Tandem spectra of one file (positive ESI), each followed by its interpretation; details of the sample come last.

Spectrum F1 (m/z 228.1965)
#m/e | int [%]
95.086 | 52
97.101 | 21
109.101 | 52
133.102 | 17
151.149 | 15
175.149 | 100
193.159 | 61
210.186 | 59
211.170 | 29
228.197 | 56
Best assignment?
Composition C13H26NO2+; not identified further. Class: Fatty Acyls. Observed at 9.6 min.

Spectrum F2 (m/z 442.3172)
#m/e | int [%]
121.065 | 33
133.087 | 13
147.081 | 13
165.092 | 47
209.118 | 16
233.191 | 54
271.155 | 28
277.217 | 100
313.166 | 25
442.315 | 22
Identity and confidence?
Fragment formulas: 313.166 C16H25O6+, 277.217 C18H29O2+, 271.155 C14H23O5+, 233.191 C16H25O+, 165.092 C10H13O2+, 121.065 C8H9O+. Likely formula C24H40O6 ([M+NH4]+, ion C24H44NO6+). Class: Benzene and substituted derivatives. Observed at 6.7 min.

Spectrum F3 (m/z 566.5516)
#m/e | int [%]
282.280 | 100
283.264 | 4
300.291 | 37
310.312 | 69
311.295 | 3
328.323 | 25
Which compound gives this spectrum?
Assigned ions: 310.312 C20H40NO+, 300.291 C18H38NO2+, 282.280 C18H36NO+. Likely formula C36H71NO3 ([M+H]+, ion C36H72NO3+). Class: Fatty Acyls. Observed at 23.3 min.
Ranked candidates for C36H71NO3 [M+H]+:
- N-hexadecanoyl-N-(2-hydroxyethyl)octadecanamide, CCCCCCCCCCCCCCCCCC(=O)N(CCO)C(=O)CCCCCCCCCCCCCCC: 6%
- CCCCCCCCCCCCCCCCCC(=O)NCCOC(=O)CCCCCCCCCCCCCCC (in silico): 3%
- CCCCCCCCCCCCCCCCCC(=O)OCCNC(=O)CCCCCCCCCCCCCCC (in silico): 3%
- other: 88%

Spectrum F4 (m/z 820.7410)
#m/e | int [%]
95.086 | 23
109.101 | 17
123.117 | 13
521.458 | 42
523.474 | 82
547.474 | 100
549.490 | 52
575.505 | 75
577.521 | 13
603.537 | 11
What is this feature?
Lipid: TG 48:2 (C51H94O6, [M+NH4]+). Observed at 27.1 min.

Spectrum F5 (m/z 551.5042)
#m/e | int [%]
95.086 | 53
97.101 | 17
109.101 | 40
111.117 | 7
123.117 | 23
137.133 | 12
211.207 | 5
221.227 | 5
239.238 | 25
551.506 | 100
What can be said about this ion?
Assigned ions: 239.238 C16H31O+, 123.117 C9H15+, 109.101 C8H13+, 95.086 C7H11+. Composition C35H67O4+; not identified further. Class: Glycerolipids. Observed at 23.0 min.

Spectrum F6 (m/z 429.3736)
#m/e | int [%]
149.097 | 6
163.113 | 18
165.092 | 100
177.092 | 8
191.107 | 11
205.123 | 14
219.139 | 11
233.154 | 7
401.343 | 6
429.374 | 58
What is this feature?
Main product ions: 205.123 C13H17O2+, 165.092 C10H13O2+, 163.113 C11H15O+. Composition C29H49O2+; not identified further. Class: Prenol lipids. Observed at 15.7 min.

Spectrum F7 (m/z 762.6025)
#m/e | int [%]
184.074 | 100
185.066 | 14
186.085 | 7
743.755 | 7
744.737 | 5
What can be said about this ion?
PC 34:0, C42H84NO8P, [M+H]+; phosphatidylcholine by its class-specific fragments. Observed at 21.9 min.

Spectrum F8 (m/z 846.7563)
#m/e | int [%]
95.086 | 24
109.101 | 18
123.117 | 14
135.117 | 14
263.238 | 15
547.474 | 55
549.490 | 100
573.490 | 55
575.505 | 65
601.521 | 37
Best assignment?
Level 3: TG 50:3 | C53H96O6 | [M+NH4]+. Observed at 27.1 min.

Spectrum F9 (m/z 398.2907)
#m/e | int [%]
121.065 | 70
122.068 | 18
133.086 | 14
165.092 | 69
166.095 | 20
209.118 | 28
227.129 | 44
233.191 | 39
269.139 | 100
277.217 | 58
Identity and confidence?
Fragments: 277.217 C18H29O2+, 269.139 C14H21O5+, 165.092 C10H13O2+, 121.065 C8H9O+. Composition C22H40NO5+; not identified further. Observed at 6.9 min.

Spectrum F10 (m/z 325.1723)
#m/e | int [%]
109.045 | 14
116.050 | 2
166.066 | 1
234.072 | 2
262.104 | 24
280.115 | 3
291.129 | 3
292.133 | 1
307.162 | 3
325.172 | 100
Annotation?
Citalopram, C20H21FN2O, [M+H]+, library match (level 2). SMILES CN(C)CCCC1(c2ccc(F)cc2)OCc2cc(C#N)ccc21. Compound class: Benzenoids / Benzene and substituted derivatives. Observed at 3.2 min.

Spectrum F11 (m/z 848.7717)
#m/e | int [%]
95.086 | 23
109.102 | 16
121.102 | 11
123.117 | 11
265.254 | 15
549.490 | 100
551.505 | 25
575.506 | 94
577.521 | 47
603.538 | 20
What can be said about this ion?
Lipid: TG 50:2 (C53H98O6, [M+NH4]+). Observed at 27.5 min.

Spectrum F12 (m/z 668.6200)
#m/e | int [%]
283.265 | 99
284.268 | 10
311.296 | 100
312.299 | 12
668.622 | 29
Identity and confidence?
Main product ions: 311.296 C20H39O2+, 283.265 C18H35O2+. Best ion formula, uncertain: C41H82NO5+. Observed at 23.6 min.

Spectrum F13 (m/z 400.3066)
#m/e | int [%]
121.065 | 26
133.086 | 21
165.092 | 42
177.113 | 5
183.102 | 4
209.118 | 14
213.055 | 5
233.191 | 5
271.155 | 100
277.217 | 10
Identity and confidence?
Composition C22H42NO5+; not identified further. Observed at 6.1 min.

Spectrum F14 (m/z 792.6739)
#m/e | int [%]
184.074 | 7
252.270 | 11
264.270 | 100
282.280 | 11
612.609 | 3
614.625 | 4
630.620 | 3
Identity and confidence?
Likely formula C48H91NO8 ([M+H-H2O]+, ion C48H90NO7+). Observed at 19.4 min.

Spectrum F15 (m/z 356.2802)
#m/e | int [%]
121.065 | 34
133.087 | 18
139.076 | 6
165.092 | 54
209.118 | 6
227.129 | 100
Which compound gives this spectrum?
Composition C20H38NO4+; not identified further. Class: Benzene and substituted derivatives. Observed at 3.6 min.

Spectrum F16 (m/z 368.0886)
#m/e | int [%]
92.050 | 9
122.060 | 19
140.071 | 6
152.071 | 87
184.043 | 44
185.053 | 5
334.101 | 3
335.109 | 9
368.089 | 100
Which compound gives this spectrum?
[M+H]+ of Pantoprazole sulfide (C16H15F2N3O3S); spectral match. COc1ccnc(CSc2nc3cc(OC(F)F)ccc3[nH]2)c1OC. Observed at 3.1 min.

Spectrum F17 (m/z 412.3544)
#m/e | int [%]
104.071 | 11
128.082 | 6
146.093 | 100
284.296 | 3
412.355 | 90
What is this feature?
Likely formula C23H45N3O3 ([M+H]+, ion C23H46N3O3+). Observed at 11.9 min.
Ranked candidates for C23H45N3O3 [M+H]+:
- CCCCCCCCCCCCCCCCCC(=O)NC(=N)N(C)CC(=O)OC (in silico): 13%
- CCCCCCCCCCCCCCCCCC(=O)N(CCCC(=O)O)C(=N)N (in silico): 3%
- other: 84%

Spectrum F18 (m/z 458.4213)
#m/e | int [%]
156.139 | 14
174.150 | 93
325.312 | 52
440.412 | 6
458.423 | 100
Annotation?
Likely formula C27H55NO4 ([M+H]+, ion C27H56NO4+). Observed at 14.4 min.
Ranked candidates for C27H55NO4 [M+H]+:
- CCCCCCCCCCCCCCCCCC(=O)OC(C)CN(CC(C)O)CC(C)O (in silico): 10%
- other: 90%

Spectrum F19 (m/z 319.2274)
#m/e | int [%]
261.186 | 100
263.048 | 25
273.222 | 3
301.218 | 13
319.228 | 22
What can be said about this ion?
Composition C20H31O3+; not identified further. Observed at 5.1 min.

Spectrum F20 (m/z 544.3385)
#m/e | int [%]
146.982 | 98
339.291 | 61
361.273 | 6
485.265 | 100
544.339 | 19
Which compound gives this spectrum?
Likely formula C26H52NO7P ([M+Na]+, ion C26H52NNaO7P+). Class: Glycerophospholipids. Observed at 7.4 min.

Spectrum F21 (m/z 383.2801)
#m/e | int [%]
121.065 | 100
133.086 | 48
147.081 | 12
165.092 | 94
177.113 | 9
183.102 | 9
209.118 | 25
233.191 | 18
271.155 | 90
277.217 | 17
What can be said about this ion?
Fragment formulas: 271.155 C14H23O5+, 165.092 C10H13O2+, 121.065 C8H9O+. Composition C22H39O5+; not identified further. Observed at 6.2 min.

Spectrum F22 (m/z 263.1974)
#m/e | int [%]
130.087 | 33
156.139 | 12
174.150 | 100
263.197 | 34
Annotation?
Fragments: 174.150 C9H20NO2+, 156.139 C9H18NO+, 130.087 C6H12NO2+. Likely formula C12H26N2O4 ([M+H]+, ion C12H27N2O4+). Observed at 3.0 min.

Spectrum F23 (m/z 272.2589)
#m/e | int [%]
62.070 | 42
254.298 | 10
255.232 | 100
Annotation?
Composition C16H34NO2+; not identified further. Observed at 7.2 min.

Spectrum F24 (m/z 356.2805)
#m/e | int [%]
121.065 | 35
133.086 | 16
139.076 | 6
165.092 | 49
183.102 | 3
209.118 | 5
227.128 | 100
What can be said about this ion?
Composition C20H38NO4+; not identified further. Observed at 3.9 min.

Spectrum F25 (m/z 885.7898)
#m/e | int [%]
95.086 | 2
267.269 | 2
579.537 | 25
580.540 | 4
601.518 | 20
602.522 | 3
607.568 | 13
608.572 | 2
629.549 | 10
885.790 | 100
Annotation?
Likely formula C55H106O6 ([M+Na]+, ion C55H106NaO6+). Class: Glycerolipids. Observed at 29.1 min.

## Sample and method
MS platform: LTQ Velos ETD
Method: LC-MS/MS lipidomics, positive mode
Run type: pooled QC
Project: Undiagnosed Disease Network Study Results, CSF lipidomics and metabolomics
